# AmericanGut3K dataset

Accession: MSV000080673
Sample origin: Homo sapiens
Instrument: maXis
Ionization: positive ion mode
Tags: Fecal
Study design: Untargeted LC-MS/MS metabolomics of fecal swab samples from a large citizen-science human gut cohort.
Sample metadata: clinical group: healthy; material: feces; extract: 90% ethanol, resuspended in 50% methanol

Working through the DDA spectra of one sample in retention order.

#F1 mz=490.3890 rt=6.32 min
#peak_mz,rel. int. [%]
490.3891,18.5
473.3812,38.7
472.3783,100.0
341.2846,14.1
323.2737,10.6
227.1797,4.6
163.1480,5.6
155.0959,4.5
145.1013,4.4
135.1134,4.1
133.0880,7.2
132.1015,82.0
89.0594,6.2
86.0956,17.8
C30H52NO4+; most likely C30H51NO4 as [M+H]+. No structure assigned. Class: Steroids and steroid derivatives.
Annotated peaks: m/z 86.0956 C5H12N+; m/z 132.1015 C6H14NO2+; m/z 145.1013 C11H13+; m/z 163.1480 C12H19+; m/z 227.1797 C17H23+; m/z 472.3783 C30H50NO3+ (loss of H2O); m/z 490.3891 C30H52NO4+ (precursor)
Candidates for C30H51NO4 [M+H]+, with the chance of each: leucinolithocholic acid, CC(C)CC(NC(=O)CCC(C)C1CCC2C3CCC4CC(O)CCC4(C)C3CCC12C)C(=O)O (0.06); isoleucinolithocholic acid, CCC(C)C(NC(=O)CCC(C)C1CCC2C3CCC4CC(O)CCC4(C)C3CCC12C)C(=O)O (0.04); not listed (0.90)

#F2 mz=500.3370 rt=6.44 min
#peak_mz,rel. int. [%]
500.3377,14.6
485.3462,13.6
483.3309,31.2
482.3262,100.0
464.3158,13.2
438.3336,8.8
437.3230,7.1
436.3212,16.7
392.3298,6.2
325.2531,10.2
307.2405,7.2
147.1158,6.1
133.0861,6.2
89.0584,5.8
Ion formula C30H46NO5+; adduct and structure open.
Annotated peaks: m/z 147.1158 C11H15+; m/z 307.2405 C23H31+; m/z 392.3298 C28H42N+; m/z 436.3212 C29H42NO2+ (loss of CH2O2 + H2O); m/z 464.3158 C30H42NO3+ (loss of 2 H2O); m/z 482.3262 C30H44NO4+ (loss of H2O); m/z 500.3377 C30H46NO5+ (precursor)

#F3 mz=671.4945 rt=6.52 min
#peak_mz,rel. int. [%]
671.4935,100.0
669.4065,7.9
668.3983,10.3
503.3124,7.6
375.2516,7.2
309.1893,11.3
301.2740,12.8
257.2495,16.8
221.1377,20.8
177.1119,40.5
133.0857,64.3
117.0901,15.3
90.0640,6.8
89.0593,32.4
C34H71O12+; most likely C34H70O12 as [M+H]+. No structure assigned. Class: Organooxygen compounds.
Annotated peaks: m/z 89.0593 C4H9O2+; m/z 117.0901 C6H13O2+; m/z 133.0857 C6H13O3+; m/z 177.1119 C8H17O4+; m/z 221.1377 C10H21O5+; m/z 301.2740 C18H37O3+; m/z 309.1893 C14H29O7+; m/z 671.4935 C34H71O12+ (precursor)
Candidates for C34H70O12 [M+H]+, with the chance of each: CCCCCCCCCCCCOCCOCCOCCOCCOCCOCCOCCOCCOCCOCCOCCO (0.45); not listed (0.55)

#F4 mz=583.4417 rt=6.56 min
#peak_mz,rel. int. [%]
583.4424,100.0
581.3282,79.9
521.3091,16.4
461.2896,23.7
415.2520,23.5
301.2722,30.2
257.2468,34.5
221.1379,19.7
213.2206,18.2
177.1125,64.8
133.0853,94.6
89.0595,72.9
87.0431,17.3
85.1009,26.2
[M+H]+ of C30H62O10: Polidocanol, CCCCCCCCCCCCOCCOCCOCCOCCOCCOCCOCCOCCOCCO, or an isomer much like it. Class: Organooxygen compounds.
Annotated peaks: m/z 85.1009 C6H13+; m/z 87.0431 C4H7O2+; m/z 89.0595 C4H9O2+; m/z 133.0853 C6H13O3+; m/z 177.1125 C8H17O4+; m/z 213.2206 C14H29O+; m/z 221.1379 C10H21O5+; m/z 257.2468 C16H33O2+; m/z 301.2722 C18H37O3+; m/z 415.2520 C18H39O10+; m/z 583.4424 C30H63O10+ (precursor)
Candidates for C30H62O10 [M+H]+, with the chance of each: Polidocanol, CCCCCCCCCCCCOCCOCCOCCOCCOCCOCCOCCOCCOCCO (0.48); not listed (0.52)

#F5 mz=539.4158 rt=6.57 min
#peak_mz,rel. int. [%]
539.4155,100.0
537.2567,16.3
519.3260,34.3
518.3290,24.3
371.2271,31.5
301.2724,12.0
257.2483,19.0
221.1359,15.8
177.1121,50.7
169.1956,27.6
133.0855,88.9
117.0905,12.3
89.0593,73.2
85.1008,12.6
C28H59O9+; most likely C28H58O9 as [M+H]+. No structure assigned. Class: Organooxygen compounds.
Annotated peaks: m/z 85.1008 C6H13+; m/z 89.0593 C4H9O2+; m/z 117.0905 C6H13O2+; m/z 133.0855 C6H13O3+; m/z 169.1956 C12H25+; m/z 177.1121 C8H17O4+; m/z 301.2724 C18H37O3+; m/z 371.2271 C16H35O9+; m/z 539.4155 C28H59O9+ (precursor)
Candidates for C28H58O9 [M+H]+, with the chance of each: Octaethylene glycol monododecyl ether, CCCCCCCCCCCCOCCOCCOCCOCCOCCOCCOCCOCCO (0.50); not listed (0.50)

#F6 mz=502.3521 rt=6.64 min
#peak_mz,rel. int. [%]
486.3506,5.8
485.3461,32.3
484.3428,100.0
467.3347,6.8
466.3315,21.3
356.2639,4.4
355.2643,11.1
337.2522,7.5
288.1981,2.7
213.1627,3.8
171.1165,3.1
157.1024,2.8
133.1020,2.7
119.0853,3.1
Ion formula C30H48NO5+; adduct and structure open.
Annotated peaks: m/z 337.2522 C24H33O+; m/z 466.3315 C30H44NO3+ (loss of 2 H2O); m/z 484.3428 C30H46NO4+ (loss of H2O)

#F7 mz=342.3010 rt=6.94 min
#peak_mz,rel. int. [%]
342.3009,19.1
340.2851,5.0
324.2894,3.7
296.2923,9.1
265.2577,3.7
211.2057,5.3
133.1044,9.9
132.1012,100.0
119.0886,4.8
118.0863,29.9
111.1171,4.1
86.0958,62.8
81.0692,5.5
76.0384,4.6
C20H40NO3+; most likely C20H39NO3 as [M+H]+. No structure assigned. Class: Carboxylic acids and derivatives.
Annotated peaks: m/z 76.0384 C2H6NO2+; m/z 81.0692 C6H9+; m/z 86.0958 C5H12N+; m/z 111.1171 C8H15+; m/z 118.0863 C5H12NO2+; m/z 132.1012 C6H14NO2+; m/z 211.2057 C14H27O+; m/z 342.3009 C20H40NO3+ (precursor)
Candidates for C20H39NO3 [M+H]+, with the chance of each: Leu-C14:0, CCCCCCCCCCCCCC(=O)NC(CC(C)C)C(=O)O (0.30); not listed (0.70)

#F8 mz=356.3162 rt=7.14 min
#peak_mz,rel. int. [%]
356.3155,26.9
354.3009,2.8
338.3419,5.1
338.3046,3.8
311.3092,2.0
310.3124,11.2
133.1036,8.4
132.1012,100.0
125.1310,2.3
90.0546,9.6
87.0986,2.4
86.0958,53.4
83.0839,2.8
[M+H]+ of C21H41NO3; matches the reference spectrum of CCCCCCCCCCCCCCC(=O)NC(CC(C)C)C(=O)O. Branching and double-bond position are not determined by this spectrum.
Annotated peaks: m/z 86.0958 C5H12N+; m/z 132.1012 C6H14NO2+; m/z 338.3046 C21H40NO2+ (loss of H2O); m/z 356.3155 C21H42NO3+ (precursor)

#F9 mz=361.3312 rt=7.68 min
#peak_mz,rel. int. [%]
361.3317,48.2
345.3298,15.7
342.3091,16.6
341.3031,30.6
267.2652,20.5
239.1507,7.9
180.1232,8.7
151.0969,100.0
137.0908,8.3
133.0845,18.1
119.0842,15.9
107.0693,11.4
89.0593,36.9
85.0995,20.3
C21H45O4+; most likely C21H44O4 as [M+H]+. No structure assigned.
Annotated peaks: m/z 107.0693 C4H11O3+; m/z 151.0969 C6H15O4+; m/z 361.3317 C21H45O4+ (precursor)
Candidates for C21H44O4 [M+H]+, with the chance of each: 2-[2-(2-pentadecoxyethoxy)ethoxy]ethanol, CCCCCCCCCCCCCCCOCCOCCOCCO (0.39); 2-[2-[2-(2-methyltetradecan-3-yloxy)ethoxy]ethoxy]ethanol, CCCCCCCCCCCC(OCCOCCOCCO)C(C)C (0.04); not listed (0.57)

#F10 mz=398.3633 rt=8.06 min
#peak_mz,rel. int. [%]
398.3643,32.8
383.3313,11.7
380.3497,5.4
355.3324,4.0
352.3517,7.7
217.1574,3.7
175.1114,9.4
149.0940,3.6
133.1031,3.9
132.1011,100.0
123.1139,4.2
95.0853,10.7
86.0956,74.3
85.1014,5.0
C24H48NO3+; most likely C24H47NO3 as [M+H]+. No structure assigned. Class: Carboxylic acids and derivatives.
Annotated peaks: m/z 85.1014 C6H13+; m/z 86.0956 C5H12N+; m/z 95.0853 C7H11+; m/z 132.1011 C6H14NO2+; m/z 175.1114 C12H15O+; m/z 398.3643 C24H48NO3+ (precursor)
Candidates for C24H47NO3 [M+H]+, with the chance of each: 4-methyl-2-(octadecanoylamino)pentanoic acid, CCCCCCCCCCCCCCCCCC(=O)NC(CC(C)C)C(=O)O (0.35); 3-methyl-2-(octadecanoylamino)pentanoic acid, CCCCCCCCCCCCCCCCCC(=O)NC(C(=O)O)C(C)CC (0.05); not listed (0.60)

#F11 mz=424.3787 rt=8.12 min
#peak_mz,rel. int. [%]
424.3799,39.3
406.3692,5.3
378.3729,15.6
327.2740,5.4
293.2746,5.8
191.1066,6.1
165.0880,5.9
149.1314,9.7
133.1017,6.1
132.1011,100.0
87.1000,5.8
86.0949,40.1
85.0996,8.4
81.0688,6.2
C26H50NO3+; most likely C26H49NO3 as [M+H]+. No structure assigned. Class: Carboxylic acids and derivatives.
Annotated peaks: m/z 81.0688 C6H9+; m/z 132.1011 C6H14NO2+; m/z 149.1314 C11H17+; m/z 191.1066 C12H15O2+; m/z 378.3729 C25H48NO+ (loss of CH2O2); m/z 424.3799 C26H50NO3+ (precursor)

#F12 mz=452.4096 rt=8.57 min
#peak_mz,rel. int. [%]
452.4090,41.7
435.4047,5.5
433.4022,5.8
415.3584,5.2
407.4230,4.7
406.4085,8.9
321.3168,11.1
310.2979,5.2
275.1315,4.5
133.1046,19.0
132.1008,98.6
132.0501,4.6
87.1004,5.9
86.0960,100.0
C28H54NO3+; most likely C28H53NO3 as [M+H]+. No structure assigned. Class: Carboxylic acids and derivatives.
Annotated peaks: m/z 86.0960 C5H12N+; m/z 132.1008 C6H14NO2+; m/z 452.4090 C28H54NO3+ (precursor)

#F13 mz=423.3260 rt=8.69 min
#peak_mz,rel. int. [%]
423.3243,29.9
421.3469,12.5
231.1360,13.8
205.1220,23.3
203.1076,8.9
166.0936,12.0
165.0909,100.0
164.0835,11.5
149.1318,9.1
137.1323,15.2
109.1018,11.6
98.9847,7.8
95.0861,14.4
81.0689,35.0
Ion formula C29H43O2+; adduct and structure open. Class: Prenol lipids.
Annotated peaks: m/z 81.0689 C6H9+; m/z 95.0861 C7H11+; m/z 109.1018 C8H13+; m/z 137.1323 C10H17+; m/z 149.1318 C11H17+; m/z 164.0835 C10H12O2+•; m/z 165.0909 C10H13O2+; m/z 205.1220 C13H17O2+; m/z 423.3243 C29H43O2+ (precursor)
Candidates, with the chance of each: Vatiquinone, CC(C)=CCCC(C)=CCCC(C)=CCCC(C)(O)CCC1=C(C)C(=O)C(C)=C(C)C1=O as [M+H-H2O]+ (0.30); CC(C)=CCCC(C)=CC=CC(C)=CCCC1(C)CCc2c(C)c(O)c(C)c(C)c2O1 as [M+H]+ (0.10); not listed (0.60)

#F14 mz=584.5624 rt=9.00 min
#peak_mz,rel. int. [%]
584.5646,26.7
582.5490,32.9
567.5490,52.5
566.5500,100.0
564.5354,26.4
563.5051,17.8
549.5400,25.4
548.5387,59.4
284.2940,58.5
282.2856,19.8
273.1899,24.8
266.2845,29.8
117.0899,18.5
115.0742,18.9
Ion formula C36H74NO4+; adduct and structure open. Class: Sphingolipids.
Annotated peaks: m/z 115.0742 C6H11O2+; m/z 117.0899 C6H13O2+; m/z 266.2845 C18H36N+; m/z 284.2940 C18H38NO+; m/z 548.5387 C36H70NO2+ (loss of 2 H2O); m/z 566.5500 C36H72NO3+ (loss of H2O); m/z 584.5646 C36H74NO4+ (precursor)

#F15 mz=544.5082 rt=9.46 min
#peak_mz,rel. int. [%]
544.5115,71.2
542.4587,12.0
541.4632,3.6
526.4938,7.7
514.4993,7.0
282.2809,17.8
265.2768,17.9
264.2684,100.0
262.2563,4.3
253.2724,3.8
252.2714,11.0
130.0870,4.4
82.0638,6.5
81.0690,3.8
Unassigned.

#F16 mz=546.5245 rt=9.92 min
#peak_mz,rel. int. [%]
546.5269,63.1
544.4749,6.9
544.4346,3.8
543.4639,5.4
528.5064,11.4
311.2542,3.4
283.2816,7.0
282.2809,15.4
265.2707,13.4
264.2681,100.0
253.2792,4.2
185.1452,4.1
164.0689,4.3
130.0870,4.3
[M+H-H2O]+ of Cer 18:1;O2/18:1, C36H69NO3 (rule-based lipid annotation). Double-bond positions are not determined.
Annotated peaks: m/z 264.2681 C18H34N+; m/z 546.5269 C36H68NO2+ (precursor)
